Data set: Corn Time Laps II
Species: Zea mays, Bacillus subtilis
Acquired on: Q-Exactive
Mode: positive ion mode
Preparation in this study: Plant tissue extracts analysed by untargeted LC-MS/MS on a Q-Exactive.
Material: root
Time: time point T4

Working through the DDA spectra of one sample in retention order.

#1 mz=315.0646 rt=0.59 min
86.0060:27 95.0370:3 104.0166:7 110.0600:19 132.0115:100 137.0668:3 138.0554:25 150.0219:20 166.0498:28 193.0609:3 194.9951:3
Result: Best ion formula, uncertain: C12H15N2O6S+.
Fragment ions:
m/z 86.0060 C3H4NS+
m/z 104.0166 C3H6NOS+
m/z 110.0600 C6H8NO+
m/z 132.0115 C4H6NO2S+ (loss of C8H9NO4)
m/z 138.0554 C7H8NO2+ (loss of C5H7NO4S)
m/z 150.0219 C4H8NO3S+ (loss of C8H7NO3)
m/z 166.0498 C8H8NO3+ (loss of C4H7NO3S)

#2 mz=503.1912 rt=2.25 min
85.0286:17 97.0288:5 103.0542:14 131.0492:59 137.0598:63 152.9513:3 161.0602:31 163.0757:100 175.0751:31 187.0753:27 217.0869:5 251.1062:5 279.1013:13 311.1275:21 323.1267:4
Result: Composition C26H31O10+; not identified further.
Fragment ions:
m/z 85.0286 C4H5O2+
m/z 97.0288 C5H5O2+
m/z 103.0542 C8H7+
m/z 131.0492 C9H7O+
m/z 137.0598 C8H9O2+
m/z 161.0602 C10H9O2+
m/z 163.0757 C10H11O2+
m/z 175.0751 C11H11O2+
m/z 187.0753 C12H11O2+
m/z 217.0869 C13H13O3+
m/z 251.1062 C17H15O2+
m/z 279.1013 C18H15O3+
m/z 311.1275 C19H19O4+ (loss of C7H12O6)
m/z 323.1267 C20H19O4+ (loss of C6H12O6)

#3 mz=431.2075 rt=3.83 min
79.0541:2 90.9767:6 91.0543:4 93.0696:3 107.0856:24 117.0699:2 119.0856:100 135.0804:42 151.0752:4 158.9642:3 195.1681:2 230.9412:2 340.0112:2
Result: Composition C24H31O7+; not identified further.
Fragment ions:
m/z 107.0856 C8H11+
m/z 119.0856 C9H11+
m/z 135.0804 C9H11O+

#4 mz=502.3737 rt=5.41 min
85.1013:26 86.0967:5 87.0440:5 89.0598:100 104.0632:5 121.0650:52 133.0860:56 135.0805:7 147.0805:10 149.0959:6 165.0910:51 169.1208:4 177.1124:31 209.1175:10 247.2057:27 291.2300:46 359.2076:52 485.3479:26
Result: Composition C27H52NO7+; not identified further. Class: Benzene and substituted derivatives.
Fragment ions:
m/z 85.1013 C6H13+
m/z 87.0440 C4H7O2+
m/z 121.0650 C8H9O+
m/z 135.0805 C9H11O+
m/z 147.0805 C10H11O+
m/z 149.0959 C10H13O+
m/z 165.0910 C10H13O2+
m/z 209.1175 C12H17O3+
m/z 247.2057 C17H27O+
m/z 359.2076 C18H31O7+ (loss of C9H21N)
m/z 485.3479 C27H49O7+ (loss of NH3)
